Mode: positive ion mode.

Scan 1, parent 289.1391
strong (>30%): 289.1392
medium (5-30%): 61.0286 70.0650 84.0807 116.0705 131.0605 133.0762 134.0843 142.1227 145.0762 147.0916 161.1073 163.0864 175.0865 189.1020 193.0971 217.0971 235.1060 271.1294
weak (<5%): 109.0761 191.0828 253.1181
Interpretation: C12H21N2O6+; most likely C12H20N2O6 as [M+H]+. No structure assigned. Class: Diazines. (p = 0.97). Retention time: 1.1 min.
Peak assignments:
- 289.1392 = precursor
- 271.1294 = C12H19N2O5+ (H2O lost)
- 253.1181 = C12H17N2O4+ (2 H2O lost)
- 217.0971 = C12H13N2O2+ (H8O4 lost)
- 193.0971 = C10H13N2O2+ (C2H8O4 lost)
- 189.1020 = C11H13N2O+
- 175.0865 = C10H11N2O+
- 163.0864 = C9H11N2O+
- 161.1073 = C10H13N2+
- 147.0916 = C9H11N2+
- 145.0762 = C9H9N2+
- 142.1227 = C8H16NO+
- 134.0843 = C8H10N2+•
- 133.0762 = C8H9N2+
- 131.0605 = C8H7N2+
- 116.0705 = C5H10NO2+
- 109.0761 = C6H9N2+
- 84.0807 = C5H10N+
- 70.0650 = C4H8N+
- 61.0286 = C2H5O2+

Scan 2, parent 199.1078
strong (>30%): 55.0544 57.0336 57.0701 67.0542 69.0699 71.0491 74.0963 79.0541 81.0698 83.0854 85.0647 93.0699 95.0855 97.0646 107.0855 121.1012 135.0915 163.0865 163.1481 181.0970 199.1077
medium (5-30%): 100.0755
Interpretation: The ion is C9H15N2O3+. (p = 0.95). Retention time: 1.2 min.
Peak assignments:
- 199.1077 = precursor
- 181.0970 = C9H13N2O2+ (H2O lost)
- 163.0865 = C9H11N2O+ (2 H2O lost)
- 135.0915 = C8H11N2+ (CH2O2 + H2O lost)
- 107.0855 = C8H11+ (CH4N2O3 lost)
- 100.0755 = C5H10NO+ (C4H5NO2 lost)
- 97.0646 = C6H9O+
- 95.0855 = C7H11+
- 93.0699 = C7H9+
- 85.0647 = C5H9O+
- 83.0854 = C6H11+
- 81.0698 = C6H9+
- 79.0541 = C6H7+
- 74.0963 = C4H12N+
- 71.0491 = C4H7O+
- 69.0699 = C5H9+
- 67.0542 = C5H7+
- 57.0701 = C4H9+
- 57.0336 = C3H5O+
- 55.0544 = C4H7+

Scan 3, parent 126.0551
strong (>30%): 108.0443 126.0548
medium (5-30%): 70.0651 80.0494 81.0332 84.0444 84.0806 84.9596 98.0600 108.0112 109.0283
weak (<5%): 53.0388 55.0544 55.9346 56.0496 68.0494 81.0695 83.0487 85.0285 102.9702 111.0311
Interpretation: The ion is C6H8NO2+. (p = 1.00). Retention time: 1.2 min.
Peak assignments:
- 126.0548 = precursor
- 109.0283 = C6H5O2+ (NH3 lost)
- 108.0443 = C6H6NO+ (H2O lost)
- 98.0600 = C5H8NO+ (CO lost)
- 84.0444 = C4H6NO+ (C2H2O lost)
- 81.0332 = C5H5O+ (CH3NO lost)
- 80.0494 = C5H6N+ (CH2O2 lost)
- 70.0651 = C4H8N+ (C2O2 lost)
- 56.0496 = C3H6N+ (C3H2O2 lost)
- 55.0544 = C4H7+ (C2HNO2 lost)
- 53.0388 = C4H5+ (C2H3NO2 lost)

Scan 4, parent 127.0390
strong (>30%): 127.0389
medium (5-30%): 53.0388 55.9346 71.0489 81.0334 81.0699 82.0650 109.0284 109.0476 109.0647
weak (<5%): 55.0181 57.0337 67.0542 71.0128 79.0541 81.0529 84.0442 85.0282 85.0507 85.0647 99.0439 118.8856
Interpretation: The ion is C6H7O3+. (p = 1.00). Retention time: 1.2 min.
Peak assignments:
- 127.0389 = precursor
- 109.0284 = C6H5O2+ (H2O lost)
- 99.0439 = C5H7O2+ (CO lost)
- 85.0282 = C4H5O2+ (C2H2O lost)
- 81.0334 = C5H5O+ (CH2O2 lost)
- 71.0489 = C4H7O+ (C2O2 lost)
- 71.0128 = C3H3O2+ (C3H4O lost)
- 57.0337 = C3H5O+ (C3H2O2 lost)
- 55.0181 = C3H3O+ (C3H4O2 lost)
- 53.0388 = C4H5+ (C2H2O3 lost)

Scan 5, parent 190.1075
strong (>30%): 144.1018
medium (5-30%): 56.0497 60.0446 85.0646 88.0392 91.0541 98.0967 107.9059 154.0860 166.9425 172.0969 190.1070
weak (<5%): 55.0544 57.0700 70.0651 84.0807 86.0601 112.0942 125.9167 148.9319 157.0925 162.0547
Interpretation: The ion is C8H16NO4+. (p = 1.00). Retention time: 1.2 min.
Peak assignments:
- 190.1070 = precursor
- 172.0969 = C8H14NO3+ (H2O lost)
- 154.0860 = C8H12NO2+ (2 H2O lost)
- 144.1018 = C7H14NO2+ (CH2O2 lost)
- 98.0967 = C6H12N+ (C2H4O4 lost)
- 91.0541 = C7H7+ (CH9NO4 lost)
- 88.0392 = C3H6NO2+
- 85.0646 = C5H9O+
- 84.0807 = C5H10N+
- 70.0651 = C4H8N+
- 60.0446 = C2H6NO+
- 56.0497 = C3H6N+
- 55.0544 = C4H7+

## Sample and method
Organism: Mus musculus
Mass spectrometer: Q Exactive
Study design: Fecal metabolomes of mice made hyperglycemic with streptozotocin or given a sham vehicle, then treated with antibiotic. The study asks how hyperglycemia affects gut metabolome resilience to antibiotic treatment.
Strain: C57BL/6J
Material: feces
Method: Q Exactive
Project: Hyperglycemic Gut Antibiotic Resilience
MassIVE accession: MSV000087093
